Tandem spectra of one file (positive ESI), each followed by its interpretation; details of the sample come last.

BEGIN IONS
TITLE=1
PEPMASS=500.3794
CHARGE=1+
57.034 7 C3H5O+
57.071 3
59.050 100 C3H7O+
60.053 2
71.086 3
89.060 3
90.977 3
95.086 2
99.081 2
104.108 3
115.076 3
117.091 38 C6H13O2+
175.133 9 C9H19O3+
210.871 2
256.860 2
262.254 2
270.877 3
272.874 5
274.952 3
276.950 9
320.790 2
334.807 11
336.803 15
337.806 2
338.800 28
352.795 3
360.785 4
362.783 11
364.781 16
400.003 2
457.236 8
END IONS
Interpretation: PPG (8), CC(O)COC(C)COC(C)COC(C)COC(C)COC(C)COC(C)COC(C)CO or a close isomer (C24H50O9, [M+NH4]+). Confidence 0.96. Retention time: 25.6 min.
Chance of each structure for C24H50O9 [M+NH4]+: PPG (8), CC(O)COC(C)COC(C)COC(C)COC(C)COC(C)COC(C)COC(C)CO 0.36 | CC(O)COC(C)COC(C)COC(C)COCC(C)OCC(C)OCC(C)OCC(C)O 0.10 | not listed 0.54

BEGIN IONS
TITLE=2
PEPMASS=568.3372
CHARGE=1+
66.973 4
86.097 18 C5H12N+
104.107 100 C5H14NO+
146.982 24 C2H5NaO4P+
363.290 3
385.272 4
465.238 3
509.264 98 C25H43NaO7P+ (loss of C3H9N)
510.268 11
END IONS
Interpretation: Ion C28H52NNaO7P+, likely [M+Na]+ of C28H52NO7P; structure open. Likely class: Glycerophospholipids. Confidence 0.94. Retention time: 25.7 min.

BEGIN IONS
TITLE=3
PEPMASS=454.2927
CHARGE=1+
57.071 4 C4H9+
59.050 3
62.061 15 C2H8NO+
67.063 3
71.086 4 C5H11+
83.086 3
85.102 3
95.086 3
101.060 2
129.052 2
155.010 7 C3H8O5P+
239.237 3
282.279 7 C18H36NO+ (loss of C3H9O6P)
313.273 100
314.277 10
END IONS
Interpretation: lysophosphatidylethanolamine; LPE 16:0; C21H44NO7P; [M+H]+. Retention time: 25.8 min.

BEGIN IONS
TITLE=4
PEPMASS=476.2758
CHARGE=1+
59.050 3
62.061 4
67.055 3
81.070 3
89.060 4
101.060 4
104.107 3
120.967 11
145.997 3 C2H6NNaO3P+
164.008 4 C2H8NNaO4P+
177.164 4
195.003 5 C3H9NaO6P+
243.211 4
313.273 27
335.258 11 C19H36NaO3+ (loss of C2H8NO4P)
353.266 3 C19H38NaO4+ (loss of C2H6NO3P)
415.222 18 C19H37NaO6P+ (loss of C2H7NO)
433.233 100 C19H39NaO7P+ (loss of C2H5N)
434.237 11
END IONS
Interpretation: Level 3: C21H44NO7P | [M+Na]+ | LPE 16:0 or isomer. Branching and the place of the chain on the backbone are not determined. Retention time: 25.6 min.

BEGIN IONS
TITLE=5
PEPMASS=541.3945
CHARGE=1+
57.034 8 C3H5O+
59.050 100 C3H7O+
89.060 9 C4H9O2+
101.060 16 C5H9O2+
104.107 7
115.076 2
117.091 23 C6H13O2+
175.133 2
338.847 2
355.137 2
END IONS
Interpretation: PPG (9), CC(O)COC(C)COC(C)COC(C)COC(C)COC(C)COC(C)COC(C)COC(C)CO or a close isomer (C27H56O10, [M+H]+). Likely class: Organooxygen compounds. Confidence 0.91. Retention time: 25.9 min.
Chance of each structure for C27H56O10 [M+H]+: PPG (9), CC(O)COC(C)COC(C)COC(C)COC(C)COC(C)COC(C)COC(C)COC(C)CO 0.46 | not listed 0.54

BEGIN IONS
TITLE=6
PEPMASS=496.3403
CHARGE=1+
57.071 6 C4H9+
59.050 8 C3H7O+
71.086 2
86.097 7 C5H12N+
89.060 9
99.045 6 C5H7O2+
101.060 3
104.107 79 C5H14NO+
133.086 6
184.073 100 C5H15NO4P+
185.076 3
313.273 5
334.806 10
360.785 5
478.328 5
END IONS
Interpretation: lysophosphatidylcholine; LPC 16:0; C24H50NO7P; [M+H]+. Branching and the place of the chain on the backbone are not determined. Retention time: 25.7 min.

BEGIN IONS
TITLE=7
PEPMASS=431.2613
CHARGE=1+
57.071 1 C4H9+
59.050 1 C3H7O+
71.086 1 C5H11+
85.029 2 C4H5O2+
89.060 1 C4H9O2+
90.977 1
91.058 1
98.985 13
104.107 1
208.953 1
311.294 10
312.299 3
315.093 1
351.205 1
361.027 1
369.217 1
371.241 1 C18H36NaO6+ (loss of C2H4O2)
431.262 100 precursor
END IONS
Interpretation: The ion is C20H40NaO8+. Another ion of the same compound would help confirm this. Confidence 0.91. Retention time: 25.7 min.

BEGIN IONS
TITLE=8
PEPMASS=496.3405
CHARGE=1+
59.050 3
71.086 2
86.097 8 C5H12N+
89.060 8
99.045 6 C5H7O2+
101.060 2
104.107 68 C5H14NO+
133.086 2
184.073 100 C5H15NO4P+
185.077 3
270.878 3
334.808 12
360.783 4
478.330 5 C24H49NO6P+ (loss of H2O)
END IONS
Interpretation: lysophosphatidylcholine; LPC 16:0; C24H50NO7P; [M+H]+. Retention time: 25.8 min.

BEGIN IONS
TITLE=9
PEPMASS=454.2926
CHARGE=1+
57.071 4 C4H9+
59.050 4
62.061 17 C2H8NO+
71.086 5 C5H11+
83.086 2
85.102 2
95.086 2
101.060 2
109.101 2
155.010 6 C3H8O5P+
282.279 7
313.273 100
314.277 12
END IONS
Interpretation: Lipid: LPE 16:0 (C21H44NO7P, [M+H]+). Retention time: 25.6 min.

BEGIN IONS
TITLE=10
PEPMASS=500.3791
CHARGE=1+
57.034 10 C3H5O+
59.050 100 C3H7O+
89.060 3
90.977 2
104.107 4
115.076 4 C6H11O2+
117.091 32 C6H13O2+
175.133 7 C9H19O3+
262.253 4 C18H32N+
270.877 7
272.874 4
274.872 4
274.954 3
275.956 2
276.950 10
334.806 4
336.803 18
337.803 3
338.800 29
354.797 4
360.786 8
362.784 9
364.780 15
457.232 7
END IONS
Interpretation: PPG (8), CC(O)COC(C)COC(C)COC(C)COC(C)COC(C)COC(C)COC(C)CO or a close isomer (C24H50O9, [M+NH4]+). Likely class: Organooxygen compounds. Confidence 0.96. Retention time: 25.8 min.
Chance of each structure for C24H50O9 [M+NH4]+: PPG (8), CC(O)COC(C)COC(C)COC(C)COC(C)COC(C)COC(C)COC(C)CO 0.36 | CC(O)COC(C)COC(C)COC(C)COCC(C)OCC(C)OCC(C)OCC(C)O 0.10 | not listed 0.54

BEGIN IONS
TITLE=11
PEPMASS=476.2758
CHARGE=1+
62.061 4
67.062 3
67.066 3
81.070 3
89.060 3
95.086 3
104.108 3
120.966 14
121.101 2
133.086 3
145.998 5 C2H6NNaO3P+
164.008 4 C2H8NNaO4P+
195.003 6 C3H9NaO6P+
313.273 25
335.257 10 C19H36NaO3+ (loss of C2H8NO4P)
353.265 4
415.222 19 C19H37NaO6P+ (loss of C2H7NO)
433.233 100 C19H39NaO7P+ (loss of C2H5N)
434.235 9
END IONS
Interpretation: [M+Na]+ of LPE 16:0, C21H44NO7P; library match, given at the level the spectrum supports. The spectrum gives chain length, not branching or attachment site. Retention time: 25.7 min.

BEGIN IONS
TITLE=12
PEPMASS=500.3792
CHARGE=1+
57.034 9 C3H5O+
57.071 2
59.050 100 C3H7O+
66.894 2
89.061 3
99.080 2
101.060 4 C5H9O2+
104.107 4
115.076 4
117.091 38 C6H13O2+
175.133 2
184.076 3
252.866 2
270.876 8
272.874 10
274.873 9
274.954 8
275.956 3
276.952 14
334.807 10
336.803 18
337.805 4
338.801 38
354.795 5
360.785 3
362.782 10
363.786 2
364.780 23
457.234 7
END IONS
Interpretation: PPG (8), CC(O)COC(C)COC(C)COC(C)COC(C)COC(C)COC(C)COC(C)CO or a close isomer (C24H50O9, [M+NH4]+). Confidence 0.96. Retention time: 25.9 min.
Chance of each structure for C24H50O9 [M+NH4]+: PPG (8), CC(O)COC(C)COC(C)COC(C)COC(C)COC(C)COC(C)COC(C)CO 0.36 | CC(O)COC(C)COC(C)COC(C)COCC(C)OCC(C)OCC(C)OCC(C)O 0.10 | not listed 0.54

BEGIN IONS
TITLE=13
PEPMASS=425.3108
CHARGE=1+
57.034 7 C3H5O+
57.071 3
59.050 100 C3H7O+
71.086 2
89.060 5 C4H9O2+ (*COC(C)CO)
101.060 12
115.076 2 C6H11O2+
117.091 20 C6H13O2+
133.086 2
266.249 3
365.193 6
END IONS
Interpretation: C21H44O8, seen as [M+H]+. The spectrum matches PPG (7), C(OC(C)COC(C)COC(C)CO)C(C)OCC(C)OCC(C)OCC(C)O (MSI level 2). Retention time: 25.7 min.

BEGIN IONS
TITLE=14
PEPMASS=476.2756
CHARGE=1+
62.061 5
81.070 4
95.086 3
120.966 13
164.009 4 C2H8NNaO4P+
195.002 7 C3H9NaO6P+
313.273 26
335.257 10 C19H36NaO3+ (loss of C2H8NO4P)
415.222 19 C19H37NaO6P+ (loss of C2H7NO)
433.232 100 C19H39NaO7P+ (loss of C2H5N)
434.236 9
END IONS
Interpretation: [M+Na]+ of LPE 16:0, C21H44NO7P; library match, given at the level the spectrum supports. Class: lysophosphatidylethanolamine. Retention time: 25.8 min.

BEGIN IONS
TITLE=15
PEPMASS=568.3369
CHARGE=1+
59.050 2
66.972 3
86.097 18 C5H12N+
89.060 3
104.107 100 C5H14NO+
105.111 3
146.982 25 C2H5NaO4P+
353.164 2
363.291 4
385.271 4
465.237 4
509.264 98 C25H43NaO7P+ (loss of C3H9N)
510.267 12
END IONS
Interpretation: Ion C28H52NNaO7P+, likely [M+Na]+ of C28H52NO7P; structure open. Likely class: Glycerophospholipids. Confidence 0.94. Retention time: 25.8 min.

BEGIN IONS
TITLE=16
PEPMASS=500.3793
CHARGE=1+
57.034 7 C3H5O+
57.071 2
59.050 100 C3H7O+
66.989 10
66.993 3
69.071 2
71.086 3
101.060 2
104.107 3
115.076 4
117.091 26 C6H13O2+
175.133 9 C9H19O3+
258.939 3
270.877 8
272.874 3
274.873 2
274.954 3
275.956 3
276.948 11
334.805 7
336.804 14
337.805 4
338.801 34
354.797 3
360.786 7
362.783 8
364.779 14
457.232 9
END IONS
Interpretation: PPG (8), CC(O)COC(C)COC(C)COC(C)COC(C)COC(C)COC(C)COC(C)CO or a close isomer (C24H50O9, [M+NH4]+). Likely class: Organooxygen compounds. Confidence 0.95. Retention time: 25.7 min.
Chance of each structure for C24H50O9 [M+NH4]+: PPG (8), CC(O)COC(C)COC(C)COC(C)COC(C)COC(C)COC(C)COC(C)CO 0.36 | CC(O)COC(C)COC(C)COC(C)COCC(C)OCC(C)OCC(C)OCC(C)O 0.10 | not listed 0.54

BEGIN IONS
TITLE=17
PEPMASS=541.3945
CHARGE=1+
57.034 9 C3H5O+
57.071 2
59.050 100 C3H7O+
86.097 2
89.060 6 C4H9O2+
101.060 16 C5H9O2+
104.108 10
115.076 3
117.091 20 C6H13O2+
133.086 3
END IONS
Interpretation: PPG (9), CC(O)COC(C)COC(C)COC(C)COC(C)COC(C)COC(C)COC(C)COC(C)CO or a close isomer (C27H56O10, [M+H]+). Likely class: Organooxygen compounds. Confidence 0.91. Retention time: 25.8 min.
Chance of each structure for C27H56O10 [M+H]+: PPG (9), CC(O)COC(C)COC(C)COC(C)COC(C)COC(C)COC(C)COC(C)COC(C)CO 0.46 | not listed 0.54

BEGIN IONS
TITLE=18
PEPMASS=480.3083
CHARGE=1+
57.071 11 C4H9+
59.050 9 C3H7O+
69.071 3
71.086 5 C5H11+
72.045 2
81.070 4
83.086 5 C6H11+
85.102 5 C6H13+
86.097 3
89.060 16 C4H9O2+
90.977 3
95.086 5 C7H11+
97.102 5 C7H13+
99.045 3
101.060 11 C5H9O2+
104.107 55 C5H14NO+
107.898 2
109.102 4
111.117 4
121.101 5 C9H13+
133.086 3
135.117 4
184.073 6 C5H15NO4P+
339.289 100 C21H39O3+ (loss of C2H8NO4P)
339.329 4
340.293 14
380.194 2
END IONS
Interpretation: The ion is C23H47NO7P+. Likely class: Glycerophospholipids. Confidence 1.00. Retention time: 25.8 min.

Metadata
Organism or sample type: Bathymodiolus gladius
Acquired on: Q Exactive
Study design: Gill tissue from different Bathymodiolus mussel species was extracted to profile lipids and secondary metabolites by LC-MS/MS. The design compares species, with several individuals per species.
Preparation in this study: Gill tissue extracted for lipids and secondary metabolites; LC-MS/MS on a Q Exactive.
Material: gill tissue
Dataset: Bathymodiolus comp
